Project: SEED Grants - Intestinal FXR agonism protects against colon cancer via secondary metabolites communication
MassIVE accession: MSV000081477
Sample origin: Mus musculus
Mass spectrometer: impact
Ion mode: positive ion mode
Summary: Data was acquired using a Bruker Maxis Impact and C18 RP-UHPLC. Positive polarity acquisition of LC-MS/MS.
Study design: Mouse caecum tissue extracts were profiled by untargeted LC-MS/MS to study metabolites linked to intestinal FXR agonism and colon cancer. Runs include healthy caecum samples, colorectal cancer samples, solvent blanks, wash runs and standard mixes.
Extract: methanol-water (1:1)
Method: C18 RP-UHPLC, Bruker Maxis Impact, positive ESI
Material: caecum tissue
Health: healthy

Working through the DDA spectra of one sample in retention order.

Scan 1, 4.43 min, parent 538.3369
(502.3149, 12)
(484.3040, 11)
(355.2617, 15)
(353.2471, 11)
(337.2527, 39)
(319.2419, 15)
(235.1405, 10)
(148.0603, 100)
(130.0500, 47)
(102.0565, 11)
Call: Likely formula C29H47NO8 ([M+H]+, ion C29H48NO8+). Confidence 0.96.
Peak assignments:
- 130.0500: C5H8NO3+
- 148.0603: C5H10NO4+
- 355.2617: C24H35O2+
- 484.3040: C29H42NO5+
- 502.3149: C29H44NO6+

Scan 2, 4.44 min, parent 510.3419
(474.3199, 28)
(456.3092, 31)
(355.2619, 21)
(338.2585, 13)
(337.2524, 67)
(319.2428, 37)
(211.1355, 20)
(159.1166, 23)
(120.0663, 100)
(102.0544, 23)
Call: Likely formula C28H47NO7 ([M+H]+, ion C28H48NO7+). Confidence 0.88.
Peak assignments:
- 102.0544: C4H8NO2+
- 120.0663: C4H10NO3+
- 159.1166: C12H15+
- 456.3092: C28H42NO4+
- 474.3199: C28H44NO5+
Structure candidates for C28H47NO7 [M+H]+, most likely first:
- Thr-bMCA, CC(O)C(NC(=O)CCC(C)C1CCC2C3C(O)C(O)C4CC(O)CCC4(C)C3CCC12C)C(=O)O (in silico): 0.04
- Thr-CA, CC(O)C(NC(=O)CCC(C)C1CCC2C3C(O)CC4CC(O)CCC4(C)C3CC(O)C12C)C(=O)O: 0.03
- CC(CCC(=O)NC(CCO)C(=O)O)C1CCC2C3C(O)C(O)C4CC(O)CCC4(C)C3CCC12C (in silico): 0.03
- something else: 0.90

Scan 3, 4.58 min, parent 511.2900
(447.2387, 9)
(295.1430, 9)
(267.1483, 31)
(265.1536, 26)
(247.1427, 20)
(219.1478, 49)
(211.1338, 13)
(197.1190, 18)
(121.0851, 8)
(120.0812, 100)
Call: Likely formula C28H38N4O5 ([M+H]+, ion C28H39N4O5+). Class: Polypeptides. Confidence 0.94.
Peak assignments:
- 120.0812: C8H10N+
- 211.1338: C12H19O3+
- 219.1478: C13H19N2O+
- 247.1427: C14H19N2O2+
- 265.1536: C14H21N2O3+
- 267.1483: C17H19N2O+
- 295.1430: C18H19N2O2+
- 447.2387: C26H31N4O3+
Structure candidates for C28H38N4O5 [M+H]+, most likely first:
- CC(C)C(N)C(=O)NC(Cc1ccccc1)C(=O)NC(Cc1ccccc1)C(=O)NC(C(=O)O)C(C)C (in silico): 0.20
- Bilaid A, CC(C)C(NC(=O)C(N)Cc1ccccc1)C(=O)NC(C(=O)NC(Cc1ccccc1)C(=O)O)C(C)C: 0.05
- something else: 0.75

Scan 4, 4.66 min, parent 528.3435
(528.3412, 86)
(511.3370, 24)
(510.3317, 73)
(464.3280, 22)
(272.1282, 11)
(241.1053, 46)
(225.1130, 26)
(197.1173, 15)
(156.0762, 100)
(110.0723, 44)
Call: The ion is C30H46N3O5+. Confidence 0.97.
Peak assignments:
- 156.0762: C6H10N3O2+
- 197.1173: C11H17O3+
- 225.1130: C12H17O4+
- 241.1053: C12H17O5+
- 272.1282: C16H18NO3+
- 464.3280: C29H42N3O2+
- 510.3317: C30H44N3O4+
- 528.3412: precursor
Structure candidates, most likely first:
- His-CA, CC(CCC(=O)NC(Cc1cnc[nH]1)C(=O)O)C1CCC2C3C(O)CC4CC(O)CCC4(C)C3CC(O)C12C as [M+H-H2O]+: 0.06
- CC(CCC(=O)NC(Cc1cnc[nH]1)C(=O)O)C1CCC2C3C(O)CC4CC(=O)CCC4(C)C3CCC12C as [M+H]+ (in silico): 0.04
- CC(CCC(=O)NC(Cc1c[nH]cn1)C(=O)O)C1CCC2C3CCC4CC(=O)CCC4(C)C3CC(O)C12C as [M+H]+ (in silico): 0.03
- something else: 0.87

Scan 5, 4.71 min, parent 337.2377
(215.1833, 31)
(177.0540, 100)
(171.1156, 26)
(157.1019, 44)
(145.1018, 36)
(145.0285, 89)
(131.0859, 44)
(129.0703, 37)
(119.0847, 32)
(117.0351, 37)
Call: The ion is C20H33O4+. Confidence 0.96.
Peak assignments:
- 119.0847: C9H11+
- 129.0703: C10H9+
- 131.0859: C10H11+
- 145.0285: C9H5O2+
- 145.1018: C11H13+
- 157.1019: C12H13+
- 171.1156: C13H15+
- 177.0540: C10H9O3+
Structure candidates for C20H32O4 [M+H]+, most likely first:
- Prostaglandin F2-alpha 1,15-lactone, CCCCCC1C=CC2C(O)CC(O)C2CC=CCCCC(=O)O1: 0.31
- Prostaglandin F2-alpha 1,11-lactone, CCCCCC(O)C=CC1C2CC(O)C1CC=CCCCC(=O)O2: 0.09
- Prostaglandin F2-alpha 1,9-lactone, CCCCCC(O)C=CC1C(O)CC2OC(=O)CCCC=CCC21: 0.08
- something else: 0.52

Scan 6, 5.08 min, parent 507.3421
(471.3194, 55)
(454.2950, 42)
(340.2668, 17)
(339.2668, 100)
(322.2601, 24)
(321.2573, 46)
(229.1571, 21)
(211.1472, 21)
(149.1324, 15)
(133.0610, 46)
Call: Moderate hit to Asn-DCA, C12CC(O)C3(C)C(C(C)CCC(=O)NC(CC(N)=O)C(=O)O)CCC3C1CCC1CC(O)CCC12C; C28H46N2O6 as [M+H]+. The formula is firmer than the structure.
Peak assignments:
- 133.0610: C4H9N2O3+
- 149.1324: C11H17+
- 211.1472: C16H19+
- 229.1571: C16H21O+
- 322.2601: C16H36NO5+
- 339.2668: C24H35O+
- 454.2950: C28H40NO4+
- 471.3194: C28H43N2O4+

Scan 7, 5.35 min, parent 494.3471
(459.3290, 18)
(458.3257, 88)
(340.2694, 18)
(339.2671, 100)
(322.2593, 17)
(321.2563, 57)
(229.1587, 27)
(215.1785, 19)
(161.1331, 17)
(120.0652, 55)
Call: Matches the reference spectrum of Thr-DCA. Formula C28H47NO6, ion [M+H]+, structure CC(O)C(NC(=O)CCC(C)C1CCC2C3CCC4CC(O)CCC4(C)C3CC(O)C12C)C(=O)O. The spectrum does not separate it from Thr-HDCA (CC(O)C(NC(=O)CCC(C)C1CCC2C3CC(O)C4CC(O)CCC4(C)C3CCC12C)C(=O)O).
Peak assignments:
- 120.0652: C4H10NO3+
- 161.1331: C12H17+
- 215.1785: C16H23+
- 229.1587: C16H21O+
- 458.3257: C28H44NO4+

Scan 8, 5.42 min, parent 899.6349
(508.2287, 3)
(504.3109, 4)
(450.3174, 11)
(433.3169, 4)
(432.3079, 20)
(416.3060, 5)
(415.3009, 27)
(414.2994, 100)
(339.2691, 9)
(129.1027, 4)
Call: The ion is C52H87N2O10+. Confidence 1.00.
Peak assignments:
- 129.1027: C6H13N2O+
- 339.2691: C24H35O+
- 414.2994: C26H40NO3+
- 432.3079: C26H42NO4+
- 504.3109: C25H46NO9+
Structure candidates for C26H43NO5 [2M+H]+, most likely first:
- glycodeoxycholic acid, CC(CCC(=O)NCC(=O)O)C1CCC2C3CCC4CC(O)CCC4(C)C3CC(O)C12C: 0.30
- Glycoursodeoxycholic acid, CC(CCC(=O)NCC(=O)O)C1CCC2C3C(O)CC4CC(O)CCC4(C)C3CCC12C: 0.29
- Glycohyodeoxycholic acid, CC(CCC(=O)NCC(=O)O)C1CCC2C3CC(O)C4CC(O)CCC4(C)C3CCC12C: 0.04
- something else: 0.37

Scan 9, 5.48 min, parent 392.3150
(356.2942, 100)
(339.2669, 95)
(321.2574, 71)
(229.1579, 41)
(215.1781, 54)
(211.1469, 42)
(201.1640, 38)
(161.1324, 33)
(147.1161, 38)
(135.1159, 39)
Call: The ion is C24H42NO3+. Confidence 0.93.
Peak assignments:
- 135.1159: C10H15+
- 147.1161: C11H15+
- 161.1324: C12H17+
- 201.1640: C15H21+
- 211.1469: C16H19+
- 215.1781: C16H23+
- 321.2574: C24H33+
- 339.2669: C24H35O+
- 356.2942: C24H38NO+

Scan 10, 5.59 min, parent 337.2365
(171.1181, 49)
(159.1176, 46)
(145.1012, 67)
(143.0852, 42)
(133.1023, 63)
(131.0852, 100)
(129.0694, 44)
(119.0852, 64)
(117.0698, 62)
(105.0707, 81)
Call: Likely formula C20H32O4 ([M+H]+, ion C20H33O4+). Confidence 0.95.
Peak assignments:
- 105.0707: C8H9+
- 117.0698: C9H9+
- 119.0852: C9H11+
- 129.0694: C10H9+
- 131.0852: C10H11+
- 133.1023: C10H13+
- 143.0852: C11H11+
- 145.1012: C11H13+
- 159.1176: C12H15+
- 171.1181: C13H15+

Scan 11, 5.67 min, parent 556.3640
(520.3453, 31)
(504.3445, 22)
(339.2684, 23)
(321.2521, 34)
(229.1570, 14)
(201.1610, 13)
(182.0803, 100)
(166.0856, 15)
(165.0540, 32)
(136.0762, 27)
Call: The ion is C33H50NO6+. Class: Steroids and steroid derivatives. Confidence 1.00.
Peak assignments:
- 136.0762: C8H10NO+
- 165.0540: C9H9O3+
- 166.0856: C9H12NO2+
- 182.0803: C9H12NO3+
- 229.1570: C16H21O+
- 339.2684: C24H35O+
- 520.3453: C33H46NO4+

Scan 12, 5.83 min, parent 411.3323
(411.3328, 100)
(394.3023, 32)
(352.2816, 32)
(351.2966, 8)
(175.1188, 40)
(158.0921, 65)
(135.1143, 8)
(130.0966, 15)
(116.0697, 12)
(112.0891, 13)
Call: Likely formula C22H42N4O3 ([M+H]+, ion C22H43N4O3+). Confidence 0.95.
Peak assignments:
- 116.0697: C5H10NO2+
- 130.0966: C5H12N3O+
- 158.0921: C6H12N3O2+
- 175.1188: C6H15N4O2+
- 351.2966: C21H39N2O2+
- 352.2816: C21H38NO3+
- 394.3023: C22H40N3O3+
- 411.3328: precursor

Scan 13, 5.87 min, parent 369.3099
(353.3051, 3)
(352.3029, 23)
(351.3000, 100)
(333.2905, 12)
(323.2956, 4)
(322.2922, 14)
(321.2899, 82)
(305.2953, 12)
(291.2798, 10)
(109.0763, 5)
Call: Likely formula C21H40N2O3 ([M+H]+, ion C21H41N2O3+). Confidence 0.82.
Peak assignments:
- 109.0763: C6H9N2+
- 291.2798: C19H35N2+
- 305.2953: C20H37N2+
- 321.2899: C20H37N2O+
- 333.2905: C21H37N2O+
- 351.3000: C21H39N2O2+

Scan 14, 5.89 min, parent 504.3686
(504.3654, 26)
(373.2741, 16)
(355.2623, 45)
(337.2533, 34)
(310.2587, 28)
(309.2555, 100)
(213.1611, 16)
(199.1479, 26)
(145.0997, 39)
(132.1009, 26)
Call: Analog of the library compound (CC(CCC(=O)OCC(C)(C)N)C1CCC2C3CCC4CC(O)CCC4(C)C3CC(=O)C12C); mass difference +42.0106, +C2H2O. Likely C30H49NO5, observed as [M+H]+. The scaffold is a hypothesis.
Peak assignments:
- 132.1009: C6H14NO2+
- 145.0997: C11H13+
- 199.1479: C15H19+
- 213.1611: C16H21+
- 309.2555: C23H33+
- 355.2623: C24H35O2+
- 373.2741: C24H37O3+
- 504.3654: precursor

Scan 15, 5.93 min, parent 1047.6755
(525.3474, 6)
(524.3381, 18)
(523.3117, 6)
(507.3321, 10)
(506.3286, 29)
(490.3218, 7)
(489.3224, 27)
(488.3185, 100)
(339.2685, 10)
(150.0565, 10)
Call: The ion is C58H99N2O10S2+. Confidence 0.98.
Peak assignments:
- 150.0565: C5H12NO2S+

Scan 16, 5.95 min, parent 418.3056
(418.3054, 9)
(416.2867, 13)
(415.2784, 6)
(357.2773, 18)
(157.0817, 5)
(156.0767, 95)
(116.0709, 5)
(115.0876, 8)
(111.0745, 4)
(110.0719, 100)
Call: Likely formula C24H39N3O3 ([M+H]+, ion C24H40N3O3+). Confidence 0.93.
Peak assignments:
- 110.0719: C5H8N3+
- 115.0876: C5H11N2O+
- 116.0709: C5H10NO2+
- 156.0767: C6H10N3O2+
- 418.3054: precursor

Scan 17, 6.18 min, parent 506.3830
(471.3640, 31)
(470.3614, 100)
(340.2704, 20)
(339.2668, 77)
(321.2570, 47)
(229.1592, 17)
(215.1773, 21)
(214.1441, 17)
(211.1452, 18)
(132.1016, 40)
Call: The ion is C30H52NO5+. Confidence 1.00.
Peak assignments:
- 132.1016: C6H14NO2+
- 214.1441: C11H20NO3+
- 215.1773: C16H23+
- 229.1592: C16H21O+
- 470.3614: C30H48NO3+

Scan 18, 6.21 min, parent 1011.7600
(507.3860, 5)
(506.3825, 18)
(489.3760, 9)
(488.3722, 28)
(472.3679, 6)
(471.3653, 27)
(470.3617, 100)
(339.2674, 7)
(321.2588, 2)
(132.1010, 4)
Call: The ion is C60H103N2O10+. Confidence 1.00.
Peak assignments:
- 132.1010: C6H14NO2+
- 339.2674: C24H35O+
- 470.3617: C30H48NO3+
- 488.3722: C30H50NO4+
- 506.3825: C30H52NO5+
Structure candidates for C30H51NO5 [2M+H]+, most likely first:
- leucinodeoxycholic acid, CC(C)CC(NC(=O)CCC(C)C1CCC2C3CCC4CC(O)CCC4(C)C3CC(O)C12C)C(=O)O: 0.30
- Ile-DCA, CCC(C)C(NC(=O)CCC(C)C1CCC2C3CCC4CC(O)CCC4(C)C3CC(O)C12C)C(=O)O: 0.10
- Ile-CDCA, CCC(C)C(NC(=O)CCC(C)C1CCC2C3C(O)CC4CC(O)CCC4(C)C3CCC12C)C(=O)O: 0.06
- something else: 0.54

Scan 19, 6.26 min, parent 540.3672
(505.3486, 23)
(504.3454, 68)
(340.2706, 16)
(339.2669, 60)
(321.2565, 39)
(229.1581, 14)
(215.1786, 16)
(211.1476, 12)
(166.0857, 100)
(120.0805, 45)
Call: The ion is C33H50NO5+. Class: Steroids and steroid derivatives. Confidence 1.00.
Peak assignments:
- 120.0805: C8H10N+
- 166.0857: C9H12NO2+
- 211.1476: C16H19+
- 215.1786: C16H23+
- 229.1581: C16H21O+
- 321.2565: C24H33+
- 339.2669: C24H35O+
- 504.3454: C33H46NO3+

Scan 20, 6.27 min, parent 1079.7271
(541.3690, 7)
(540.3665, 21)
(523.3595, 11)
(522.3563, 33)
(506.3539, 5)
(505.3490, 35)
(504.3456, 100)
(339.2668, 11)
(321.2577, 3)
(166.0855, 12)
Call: The ion is C66H99N2O10+. Class: Steroids and steroid derivatives. Confidence 0.98.
Peak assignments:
- 166.0855: C9H12NO2+
- 504.3456: C33H46NO3+
